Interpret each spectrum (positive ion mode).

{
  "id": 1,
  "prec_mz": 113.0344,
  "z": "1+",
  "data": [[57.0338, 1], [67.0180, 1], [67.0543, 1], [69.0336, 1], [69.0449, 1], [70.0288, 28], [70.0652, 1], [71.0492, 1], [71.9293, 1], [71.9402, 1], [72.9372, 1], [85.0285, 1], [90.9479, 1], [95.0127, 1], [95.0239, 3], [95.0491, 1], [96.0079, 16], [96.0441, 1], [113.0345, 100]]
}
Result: [M+H]+, C4H4N2O2, c1cc(=O)[nH]c(=O)[nH]1, Uracil [level 2]. Compound class: Organoheterocyclic compounds > Diazines. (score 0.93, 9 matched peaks). RT 5.2 min.
Peak assignments: 69.0449 C3H5N2+ (CO2 lost) | 70.0288 C3H4NO+ (HNCO lost) | 95.0239 C4H3N2O+ (H2O lost) | 96.0079 C4H2NO2+ (NH3 lost) | 113.0345 C4H5N2O2+ (precursor)

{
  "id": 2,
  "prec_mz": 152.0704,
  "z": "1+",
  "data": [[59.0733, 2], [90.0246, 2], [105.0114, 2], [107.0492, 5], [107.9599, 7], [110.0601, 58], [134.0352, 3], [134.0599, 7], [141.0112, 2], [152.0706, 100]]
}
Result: Composition C8H10NO2+; not identified further. RT 5.2 min.
Peak assignments: 107.0492 C7H7O+ (CH3NO lost) | 110.0601 C6H8NO+ (C2H2O lost) | 134.0599 C8H8NO+ (H2O lost) | 152.0706 C8H10NO2+ (precursor)

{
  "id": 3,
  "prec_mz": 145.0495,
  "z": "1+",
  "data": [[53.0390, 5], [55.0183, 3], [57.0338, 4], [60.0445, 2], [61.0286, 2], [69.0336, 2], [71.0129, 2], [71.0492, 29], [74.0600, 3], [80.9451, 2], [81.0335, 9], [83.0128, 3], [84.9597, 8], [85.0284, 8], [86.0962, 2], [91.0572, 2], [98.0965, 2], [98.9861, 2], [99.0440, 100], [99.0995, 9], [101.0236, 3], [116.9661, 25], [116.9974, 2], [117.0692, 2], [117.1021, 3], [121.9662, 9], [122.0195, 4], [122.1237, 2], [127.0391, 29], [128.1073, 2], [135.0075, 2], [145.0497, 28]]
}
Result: Composition C6H9O4+; not identified further. May be an in-source fragment. RT 5.2 min.
Peak assignments: 53.0390 C4H5+ (C2H4O4 lost) | 57.0338 C3H5O+ (C3H4O3 lost) | 71.0492 C4H7O+ (C2H2O3 lost) | 81.0335 C5H5O+ (CH2O2 + H2O lost) | 85.0284 C4H5O2+ (C2H4O2 lost) | 99.0440 C5H7O2+ (CH2O2 lost) | 127.0391 C6H7O3+ (H2O lost) | 145.0497 C6H9O4+ (precursor)

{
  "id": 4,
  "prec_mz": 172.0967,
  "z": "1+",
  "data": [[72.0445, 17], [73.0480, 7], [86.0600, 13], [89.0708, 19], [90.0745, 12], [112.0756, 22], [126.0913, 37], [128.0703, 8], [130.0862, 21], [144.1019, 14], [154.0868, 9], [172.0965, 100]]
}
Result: Likely formula C8H13NO3 ([M+H]+, ion C8H14NO3+). RT 5.2 min.
Peak assignments: 72.0445 C3H6NO+ (C5H8O2 lost) | 86.0600 C4H8NO+ (C4H6O2 lost) | 112.0756 C6H10NO+ (C2H4O2 lost) | 126.0913 C7H12NO+ (CH2O2 lost) | 128.0703 C6H10NO2+ (C2H4O lost) | 130.0862 C6H12NO2+ (C2H2O lost) | 144.1019 C7H14NO2+ (CO lost) | 154.0868 C8H12NO2+ (H2O lost) | 172.0965 C8H14NO3+ (precursor)
Structure candidates for C8H13NO3 [M+H]+, most likely first: 1-[(2S,4R)-1-acetyl-4-hydroxypyrrolidin-2-yl]ethanone, CC(=O)C1CC(O)CN1C(C)=O (31%) | not listed (69%)

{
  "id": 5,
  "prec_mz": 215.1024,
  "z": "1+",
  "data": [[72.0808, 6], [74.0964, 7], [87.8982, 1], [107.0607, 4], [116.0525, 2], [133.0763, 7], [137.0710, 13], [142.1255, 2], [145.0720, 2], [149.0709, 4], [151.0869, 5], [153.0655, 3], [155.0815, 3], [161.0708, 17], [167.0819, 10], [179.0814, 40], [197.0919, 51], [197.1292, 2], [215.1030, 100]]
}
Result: Likely formula C9H14N2O4 ([M+H]+, ion C9H15N2O4+). Likely class: Diazines. RT 5.2 min.
Peak assignments: 72.0808 C4H10N+ (C5H5NO4 lost) | 74.0964 C4H12N+ (C5H3NO4 lost) | 107.0607 C6H7N2+ (C3H8O4 lost) | 133.0763 C8H9N2+ (CH6O4 lost) | 137.0710 C7H9N2O+ (C2H6O3 lost) | 149.0709 C8H9N2O+ (CH6O3 lost) | 151.0869 C8H11N2O+ (CH2O2 + H2O lost) | 153.0655 C7H9N2O2+ (C2H6O2 lost) | 155.0815 C7H11N2O2+ (C2H4O2 lost) | 161.0708 C9H9N2O+ (3 H2O lost) | 167.0819 C8H11N2O2+ (CH4O2 lost) | 179.0814 C9H11N2O2+ (2 H2O lost) | 197.0919 C9H13N2O3+ (H2O lost) | 215.1030 C9H15N2O4+ (precursor)
Structure candidates for C9H14N2O4 [M+H]+, most likely first: 1-(5-methylpyrazin-2-yl)butane-1,2,3,4-tetrol, Cc1cnc(C(O)C(O)C(O)CO)cn1 (8%) | 1-(6-methylpyrazin-2-yl)butane-1,2,3,4-tetrol, Cc1cncc(C(O)C(O)C(O)CO)n1 (7%) | OCc1nccnc1CC(O)C(O)CO (in silico) (4%) | not listed (81%)

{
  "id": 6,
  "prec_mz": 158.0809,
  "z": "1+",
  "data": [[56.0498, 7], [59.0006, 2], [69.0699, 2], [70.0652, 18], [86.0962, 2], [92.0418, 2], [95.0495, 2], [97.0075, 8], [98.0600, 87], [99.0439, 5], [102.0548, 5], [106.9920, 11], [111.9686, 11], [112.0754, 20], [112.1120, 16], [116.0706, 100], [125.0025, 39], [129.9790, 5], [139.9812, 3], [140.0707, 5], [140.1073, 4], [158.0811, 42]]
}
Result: Composition C7H12NO3+; not identified further. RT 5.2 min.
Peak assignments: 56.0498 C3H6N+ (C4H6O3 lost) | 70.0652 C4H8N+ (C3H4O3 lost) | 98.0600 C5H8NO+ (C2H4O2 lost) | 99.0439 C5H7O2+ (C2H5NO lost) | 102.0548 C4H8NO2+ (C3H4O lost) | 112.0754 C6H10NO+ (CH2O2 lost) | 116.0706 C5H10NO2+ (C2H2O lost) | 140.0707 C7H10NO2+ (H2O lost) | 158.0811 C7H12NO3+ (precursor)
Structure candidates for C7H11NO3 [M+H]+, most likely first: N-acetylproline, CC(=O)N1CCCC1C(=O)O (16%) | 1-acetylpyrrolidine-3-carboxylic acid, CC(=O)N1CCC(C(=O)O)C1 (5%) | not listed (79%)

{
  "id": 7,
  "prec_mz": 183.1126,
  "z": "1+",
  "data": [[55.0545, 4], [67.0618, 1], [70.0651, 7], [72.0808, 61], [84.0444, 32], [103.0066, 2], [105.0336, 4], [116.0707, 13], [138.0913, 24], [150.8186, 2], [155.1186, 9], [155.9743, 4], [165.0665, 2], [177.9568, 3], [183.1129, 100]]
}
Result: Composition C9H15N2O2+; not identified further. Likely class: Carboxylic acids and derivatives. RT 5.2 min.
Peak assignments: 55.0545 C4H7+ (C5H8N2O2 lost) | 70.0651 C4H8N+ (C5H7NO2 lost) | 72.0808 C4H10N+ (C5H5NO2 lost) | 84.0444 C4H6NO+ (C5H9NO lost) | 105.0336 C7H5O+ (C2H10N2O lost) | 116.0707 C5H10NO2+ (C4H5N lost) | 138.0913 C8H12NO+ (CH3NO lost) | 155.1186 C8H15N2O+ (CO lost) | 183.1129 C9H15N2O2+ (precursor)

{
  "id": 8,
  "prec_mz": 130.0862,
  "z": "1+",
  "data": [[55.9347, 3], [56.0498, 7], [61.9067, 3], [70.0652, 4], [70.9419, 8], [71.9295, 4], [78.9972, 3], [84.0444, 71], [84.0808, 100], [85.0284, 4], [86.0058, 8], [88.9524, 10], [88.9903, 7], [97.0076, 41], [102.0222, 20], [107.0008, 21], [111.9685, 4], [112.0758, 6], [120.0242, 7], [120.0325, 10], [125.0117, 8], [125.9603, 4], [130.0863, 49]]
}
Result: Composition C6H12NO2+; not identified further. Likely class: Carboxylic acids and derivatives. RT 5.2 min.
Peak assignments: 56.0498 C3H6N+ (C3H6O2 lost) | 84.0444 C4H6NO+ (C2H6O lost) | 84.0808 C5H10N+ (CH2O2 lost) | 85.0284 C4H5O2+ (C2H7N lost) | 112.0758 C6H10NO+ (H2O lost) | 130.0863 C6H12NO2+ (precursor)

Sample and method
Sample origin: Homo sapiens
Preparation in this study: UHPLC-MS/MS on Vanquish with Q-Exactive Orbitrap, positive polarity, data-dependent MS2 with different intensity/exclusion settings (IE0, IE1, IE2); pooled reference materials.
This injection: extract: wet; method: LC-MS/MS positive, data-dependent MS2 setting IE1; treatment: vegan diet; material: stool
Data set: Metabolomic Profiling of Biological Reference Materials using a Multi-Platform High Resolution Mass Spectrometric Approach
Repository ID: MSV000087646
